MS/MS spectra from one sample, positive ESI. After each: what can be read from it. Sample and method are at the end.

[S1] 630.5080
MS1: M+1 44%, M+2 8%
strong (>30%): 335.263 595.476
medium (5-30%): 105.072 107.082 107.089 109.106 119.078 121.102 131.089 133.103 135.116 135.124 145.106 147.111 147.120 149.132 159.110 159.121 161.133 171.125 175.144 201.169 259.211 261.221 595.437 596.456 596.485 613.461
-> The ion is C39H68NO5+. Likely class: Glycerolipids. Observed at 4.6 min. Energy setting: 20.
Peaks: m/z 121.102 C9H13+; m/z 135.116 C10H15+; m/z 149.132 C11H17+; m/z 161.133 C12H17+; m/z 261.221 C18H29O+; m/z 595.476 C39H63O4+ (loss of H2O + NH3)

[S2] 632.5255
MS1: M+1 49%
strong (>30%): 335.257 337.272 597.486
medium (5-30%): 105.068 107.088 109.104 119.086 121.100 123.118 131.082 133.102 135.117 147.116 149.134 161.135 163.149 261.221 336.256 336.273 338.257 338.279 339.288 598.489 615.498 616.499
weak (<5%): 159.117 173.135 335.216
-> diacylglycerol; DG 18:2_18:3; C39H66O5; [M+NH4]+. Chain lengths come from the fragments; sn-positions and double-bond positions are open. Observed at 4.7 min. Energy setting: 20.
Peaks: m/z 119.086 C9H11+; m/z 121.100 C9H13+; m/z 123.118 C9H15+; m/z 133.102 C10H13+; m/z 135.117 C10H15+; m/z 147.116 C11H15+; m/z 149.134 C11H17+; m/z 159.117 C12H15+; m/z 163.149 C12H19+; m/z 261.221 C18H29O+; m/z 335.257 C21H35O3+; m/z 336.256 C20H34NO3+; m/z 336.273 C17H38NO5+; m/z 337.272 C21H37O3+; m/z 339.288 C21H39O3+; m/z 597.486 C39H65O4+ (loss of H2O + NH3); m/z 615.498 C39H67O5+ (loss of NH3); m/z 616.499 C38H66NO5+ (loss of CH4)

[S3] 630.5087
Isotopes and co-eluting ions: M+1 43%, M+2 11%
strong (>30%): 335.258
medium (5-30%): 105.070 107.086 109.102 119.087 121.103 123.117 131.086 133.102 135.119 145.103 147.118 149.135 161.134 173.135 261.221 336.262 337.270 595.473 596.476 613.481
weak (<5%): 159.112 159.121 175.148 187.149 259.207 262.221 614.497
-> diacylglycerol; DG 18:3_18:3; C39H64O5; [M+NH4]+. Observed at 4.4 min. Energy setting: 20.
Peaks: m/z 105.070 C8H9+; m/z 107.086 C8H11+; m/z 109.102 C8H13+; m/z 121.103 C9H13+; m/z 123.117 C9H15+; m/z 131.086 C10H11+; m/z 133.102 C10H13+; m/z 147.118 C11H15+; m/z 161.134 C12H17+; m/z 187.149 C14H19+; m/z 259.207 C18H27O+; m/z 261.221 C18H29O+; m/z 335.258 C21H35O3+; m/z 595.473 C39H63O4+ (loss of H2O + NH3); m/z 613.481 C39H65O5+ (loss of NH3)

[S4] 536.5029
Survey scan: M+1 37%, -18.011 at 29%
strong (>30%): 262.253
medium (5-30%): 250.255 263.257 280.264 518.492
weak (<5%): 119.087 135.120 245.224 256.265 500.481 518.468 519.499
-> The ion is C34H66NO3+. Likely class: Sphingolipids. Observed at 4.5 min. Energy setting: 20.
Peaks: m/z 250.255 C17H32N+; m/z 262.253 C18H32N+; m/z 280.264 C18H34NO+; m/z 518.492 C34H64NO2+ (loss of H2O)

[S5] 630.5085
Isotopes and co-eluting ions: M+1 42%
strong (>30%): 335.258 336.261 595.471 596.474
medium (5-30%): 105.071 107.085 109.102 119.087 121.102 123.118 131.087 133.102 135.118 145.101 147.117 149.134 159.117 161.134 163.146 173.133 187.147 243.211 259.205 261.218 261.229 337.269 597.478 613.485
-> Level 3: DG 18:3_18:3 | C39H64O5 | [M+NH4]+. Observed at 4.5 min. Energy setting: 20.
Peaks: m/z 105.071 C8H9+; m/z 107.085 C8H11+; m/z 109.102 C8H13+; m/z 119.087 C9H11+; m/z 121.102 C9H13+; m/z 123.118 C9H15+; m/z 131.087 C10H11+; m/z 133.102 C10H13+; m/z 135.118 C10H15+; m/z 145.101 C11H13+; m/z 147.117 C11H15+; m/z 159.117 C12H15+; m/z 161.134 C12H17+; m/z 173.133 C13H17+; m/z 187.147 C14H19+; m/z 243.211 C18H27+; m/z 259.205 C18H27O+; m/z 335.258 C21H35O3+; m/z 595.471 C39H63O4+ (loss of H2O + NH3); m/z 613.485 C39H65O5+ (loss of NH3)

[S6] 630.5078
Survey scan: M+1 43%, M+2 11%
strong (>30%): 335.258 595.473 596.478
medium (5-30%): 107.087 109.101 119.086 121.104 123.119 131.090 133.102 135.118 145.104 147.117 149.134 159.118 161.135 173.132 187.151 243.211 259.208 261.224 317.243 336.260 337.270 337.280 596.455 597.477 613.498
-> DG 18:3_18:3, C39H64O5, [M+NH4]+; diacylglycerol by its class-specific fragments. Observed at 4.6 min. Energy setting: 20.
Peaks: m/z 107.087 C8H11+; m/z 109.101 C8H13+; m/z 119.086 C9H11+; m/z 133.102 C10H13+; m/z 135.118 C10H15+; m/z 147.117 C11H15+; m/z 159.118 C12H15+; m/z 173.132 C13H17+; m/z 243.211 C18H27+; m/z 335.258 C21H35O3+; m/z 595.473 C39H63O4+ (loss of H2O + NH3)

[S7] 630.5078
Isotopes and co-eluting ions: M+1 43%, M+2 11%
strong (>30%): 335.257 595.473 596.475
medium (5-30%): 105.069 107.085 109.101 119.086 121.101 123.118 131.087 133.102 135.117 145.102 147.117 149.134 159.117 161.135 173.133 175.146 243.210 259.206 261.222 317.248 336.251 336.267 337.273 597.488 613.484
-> [M+NH4]+ of DG 18:3_18:3, C39H64O5 (rule-based lipid annotation). Observed at 4.5 min. Energy setting: 20.
Peaks: m/z 105.069 C8H9+; m/z 107.085 C8H11+; m/z 109.101 C8H13+; m/z 119.086 C9H11+; m/z 121.101 C9H13+; m/z 123.118 C9H15+; m/z 131.087 C10H11+; m/z 133.102 C10H13+; m/z 135.117 C10H15+; m/z 145.102 C11H13+; m/z 147.117 C11H15+; m/z 149.134 C11H17+; m/z 159.117 C12H15+; m/z 173.133 C13H17+; m/z 243.210 C18H27+; m/z 259.206 C18H27O+; m/z 261.222 C18H29O+; m/z 317.248 C21H33O2+; m/z 335.257 C21H35O3+; m/z 336.251 C20H34NO3+; m/z 336.267 C24H34N+; m/z 337.273 C21H37O3+; m/z 595.473 C39H63O4+ (loss of H2O + NH3); m/z 613.484 C39H65O5+ (loss of NH3)

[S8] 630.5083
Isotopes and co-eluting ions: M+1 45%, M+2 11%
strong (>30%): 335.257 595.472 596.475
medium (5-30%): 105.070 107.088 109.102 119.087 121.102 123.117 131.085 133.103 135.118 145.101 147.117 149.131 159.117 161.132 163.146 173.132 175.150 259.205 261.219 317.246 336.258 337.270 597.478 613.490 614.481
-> DG 18:3_18:3, C39H64O5, [M+NH4]+; diacylglycerol by its class-specific fragments. Observed at 4.5 min. Energy setting: 20.
Peaks: m/z 105.070 C8H9+; m/z 109.102 C8H13+; m/z 121.102 C9H13+; m/z 123.117 C9H15+; m/z 131.085 C10H11+; m/z 135.118 C10H15+; m/z 145.101 C11H13+; m/z 147.117 C11H15+; m/z 149.131 C11H17+; m/z 159.117 C12H15+; m/z 161.132 C12H17+; m/z 173.132 C13H17+; m/z 175.150 C13H19+; m/z 259.205 C18H27O+; m/z 261.219 C18H29O+; m/z 317.246 C21H33O2+; m/z 335.257 C21H35O3+; m/z 595.472 C39H63O4+ (loss of H2O + NH3); m/z 614.481 C38H64NO5+ (loss of CH4)

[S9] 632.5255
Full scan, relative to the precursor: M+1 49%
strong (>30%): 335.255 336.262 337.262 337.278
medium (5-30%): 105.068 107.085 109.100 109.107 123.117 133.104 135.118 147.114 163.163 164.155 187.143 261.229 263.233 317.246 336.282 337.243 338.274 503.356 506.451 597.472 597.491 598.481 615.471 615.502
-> The ion is C39H70NO5+. Likely class: Glycerolipids. Observed at 4.7 min. Energy setting: 20.
Peaks: m/z 107.085 C8H11+; m/z 109.100 C8H13+; m/z 123.117 C9H15+; m/z 135.118 C10H15+; m/z 317.246 C21H33O2+; m/z 335.255 C21H35O3+; m/z 597.491 C39H65O4+ (loss of H2O + NH3); m/z 598.481 C38H64NO4+ (loss of CH6O); m/z 615.502 C39H67O5+ (loss of NH3)

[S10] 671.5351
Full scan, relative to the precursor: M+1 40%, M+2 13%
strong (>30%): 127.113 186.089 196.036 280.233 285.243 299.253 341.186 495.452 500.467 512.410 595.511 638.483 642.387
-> The ion is C41H71N2O5+. Another ion of the same compound would help confirm this. Observed at 4.5 min. Energy setting: 20.
Peaks: m/z 127.113 C8H15O+; m/z 285.243 C17H33O3+; m/z 341.186 C20H25N2O3+; m/z 500.467 C30H62NO4+; m/z 512.410 C33H54NO3+; m/z 595.511 C40H67O3+ (loss of CH4N2O2)

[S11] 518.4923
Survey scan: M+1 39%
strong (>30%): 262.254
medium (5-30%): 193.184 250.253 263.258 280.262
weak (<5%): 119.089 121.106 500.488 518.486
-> C34H64NO2+; most likely C34H65NO3 as [M+H-H2O]+. No structure assigned. Observed at 4.4 min. Energy setting: 20.
Peaks: m/z 250.253 C17H32N+; m/z 262.254 C18H32N+; m/z 280.262 C18H34NO+

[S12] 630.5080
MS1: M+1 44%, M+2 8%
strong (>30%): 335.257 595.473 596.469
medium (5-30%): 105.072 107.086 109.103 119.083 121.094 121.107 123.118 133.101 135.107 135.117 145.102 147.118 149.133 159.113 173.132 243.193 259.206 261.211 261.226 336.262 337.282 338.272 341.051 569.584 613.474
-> The ion is C39H68NO5+. Likely class: Glycerolipids. Observed at 4.6 min. Energy setting: 20.
Peaks: m/z 107.086 C8H11+; m/z 123.118 C9H15+; m/z 133.101 C10H13+; m/z 135.117 C10H15+; m/z 145.102 C11H13+; m/z 147.118 C11H15+; m/z 149.133 C11H17+; m/z 173.132 C13H17+; m/z 259.206 C18H27O+; m/z 335.257 C21H35O3+; m/z 338.272 C20H36NO3+; m/z 595.473 C39H63O4+ (loss of H2O + NH3); m/z 596.469 C38H62NO4+ (loss of CH6O)

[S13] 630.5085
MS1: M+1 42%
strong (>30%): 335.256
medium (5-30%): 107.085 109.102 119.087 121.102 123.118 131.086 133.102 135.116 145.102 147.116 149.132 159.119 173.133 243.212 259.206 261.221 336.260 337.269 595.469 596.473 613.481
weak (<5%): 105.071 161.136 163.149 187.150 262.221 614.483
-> diacylglycerol; DG 18:3_18:3; C39H64O5; [M+NH4]+. Observed at 4.5 min. Energy setting: 20.
Peaks: m/z 105.071 C8H9+; m/z 107.085 C8H11+; m/z 109.102 C8H13+; m/z 119.087 C9H11+; m/z 121.102 C9H13+; m/z 123.118 C9H15+; m/z 131.086 C10H11+; m/z 133.102 C10H13+; m/z 135.116 C10H15+; m/z 145.102 C11H13+; m/z 147.116 C11H15+; m/z 149.132 C11H17+; m/z 163.149 C12H19+; m/z 173.133 C13H17+; m/z 243.212 C18H27+; m/z 259.206 C18H27O+; m/z 261.221 C18H29O+; m/z 335.256 C21H35O3+; m/z 595.469 C39H63O4+ (loss of H2O + NH3); m/z 596.473 C38H62NO4+ (loss of CH6O); m/z 613.481 C39H65O5+ (loss of NH3)

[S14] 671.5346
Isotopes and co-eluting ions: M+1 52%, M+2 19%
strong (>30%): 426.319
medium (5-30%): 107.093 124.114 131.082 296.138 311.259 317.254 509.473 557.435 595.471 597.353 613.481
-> The ion is C41H71N2O5+. Another ion of the same compound would help confirm this. Observed at 4.5 min. Energy setting: 20.
Peaks: m/z 131.082 C5H11N2O2+; m/z 311.259 C19H35O3+; m/z 426.319 C24H44NO5+; m/z 595.471 C39H63O4+ (loss of C2H8N2O); m/z 613.481 C39H65O5+ (loss of C2H6N2)

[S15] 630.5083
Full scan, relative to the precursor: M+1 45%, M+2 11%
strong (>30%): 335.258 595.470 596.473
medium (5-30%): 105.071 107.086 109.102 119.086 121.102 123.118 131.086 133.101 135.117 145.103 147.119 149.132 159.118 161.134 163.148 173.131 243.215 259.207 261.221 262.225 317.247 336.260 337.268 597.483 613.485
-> The ion is C39H68NO5+. Likely class: Glycerolipids. Observed at 4.5 min. Energy setting: 20.
Peaks: m/z 105.071 C8H9+; m/z 107.086 C8H11+; m/z 109.102 C8H13+; m/z 119.086 C9H11+; m/z 121.102 C9H13+; m/z 123.118 C9H15+; m/z 131.086 C10H11+; m/z 133.101 C10H13+; m/z 135.117 C10H15+; m/z 149.132 C11H17+; m/z 159.118 C12H15+; m/z 163.148 C12H19+; m/z 173.131 C13H17+; m/z 259.207 C18H27O+; m/z 261.221 C18H29O+; m/z 317.247 C21H33O2+; m/z 335.258 C21H35O3+; m/z 595.470 C39H63O4+ (loss of H2O + NH3); m/z 613.485 C39H65O5+ (loss of NH3)

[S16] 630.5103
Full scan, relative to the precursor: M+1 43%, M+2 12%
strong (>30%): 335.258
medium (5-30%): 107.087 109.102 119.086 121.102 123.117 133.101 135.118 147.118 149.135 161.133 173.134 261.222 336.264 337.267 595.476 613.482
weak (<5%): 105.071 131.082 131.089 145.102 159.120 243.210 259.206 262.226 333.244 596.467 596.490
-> [M+NH4]+ of DG 18:3_18:3, C39H64O5 (rule-based lipid annotation). Chain lengths come from the fragments; sn-positions and double-bond positions are open. Observed at 4.4 min. Energy setting: 20.
Peaks: m/z 105.071 C8H9+; m/z 107.087 C8H11+; m/z 109.102 C8H13+; m/z 119.086 C9H11+; m/z 121.102 C9H13+; m/z 123.117 C9H15+; m/z 133.101 C10H13+; m/z 135.118 C10H15+; m/z 145.102 C11H13+; m/z 147.118 C11H15+; m/z 161.133 C12H17+; m/z 173.134 C13H17+; m/z 261.222 C18H29O+; m/z 335.258 C21H35O3+; m/z 595.476 C39H63O4+ (loss of H2O + NH3); m/z 613.482 C39H65O5+ (loss of NH3)

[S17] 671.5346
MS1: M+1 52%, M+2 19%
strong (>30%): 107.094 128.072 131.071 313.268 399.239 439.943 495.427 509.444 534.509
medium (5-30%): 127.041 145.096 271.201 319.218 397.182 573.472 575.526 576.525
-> The ion is C41H71N2O5+. Another ion of the same compound would help confirm this. Observed at 4.6 min. Energy setting: 20.
Peaks: m/z 128.072 C6H10NO2+; m/z 131.071 C6H11O3+; m/z 145.096 C6H13N2O2+; m/z 271.201 C14H27N2O3+; m/z 319.218 C22H27N2+; m/z 573.472 C40H61O2+ (loss of CH10N2O3); m/z 575.526 C40H67N2+ (loss of CH4O5)

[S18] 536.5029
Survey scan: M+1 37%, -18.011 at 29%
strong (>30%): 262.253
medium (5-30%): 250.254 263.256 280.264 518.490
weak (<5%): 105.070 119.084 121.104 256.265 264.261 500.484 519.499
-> The ion is C34H66NO3+. Likely class: Sphingolipids. Observed at 4.4 min. Energy setting: 20.
Peaks: m/z 250.254 C17H32N+; m/z 256.265 C16H34NO+; m/z 262.253 C18H32N+; m/z 280.264 C18H34NO+; m/z 518.490 C34H64NO2+ (loss of H2O)

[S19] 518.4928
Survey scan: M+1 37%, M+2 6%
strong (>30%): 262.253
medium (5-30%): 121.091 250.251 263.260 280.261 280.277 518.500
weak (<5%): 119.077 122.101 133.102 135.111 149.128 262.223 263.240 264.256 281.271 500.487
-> C34H64NO2+; most likely C34H65NO3 as [M+H-H2O]+. No structure assigned. Observed at 4.5 min. Energy setting: 20.
Peaks: m/z 250.251 C17H32N+; m/z 262.253 C18H32N+

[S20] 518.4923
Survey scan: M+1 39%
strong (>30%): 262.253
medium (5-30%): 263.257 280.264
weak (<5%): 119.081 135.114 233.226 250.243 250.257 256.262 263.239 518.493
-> The ion is C34H64NO2+. Observed at 4.5 min. Energy setting: 20.
Peaks: m/z 262.253 C18H32N+; m/z 280.264 C18H34NO+; m/z 518.493 C34H64NO2+ (precursor)

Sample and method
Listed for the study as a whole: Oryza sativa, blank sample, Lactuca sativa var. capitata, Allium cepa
MS platform: Waters Xevo G2 Q-Tof
This injection: organism: Cucurbita pepo var. melopepo; tissue: fruit storage parenchyma(fruit flesh)
Dataset: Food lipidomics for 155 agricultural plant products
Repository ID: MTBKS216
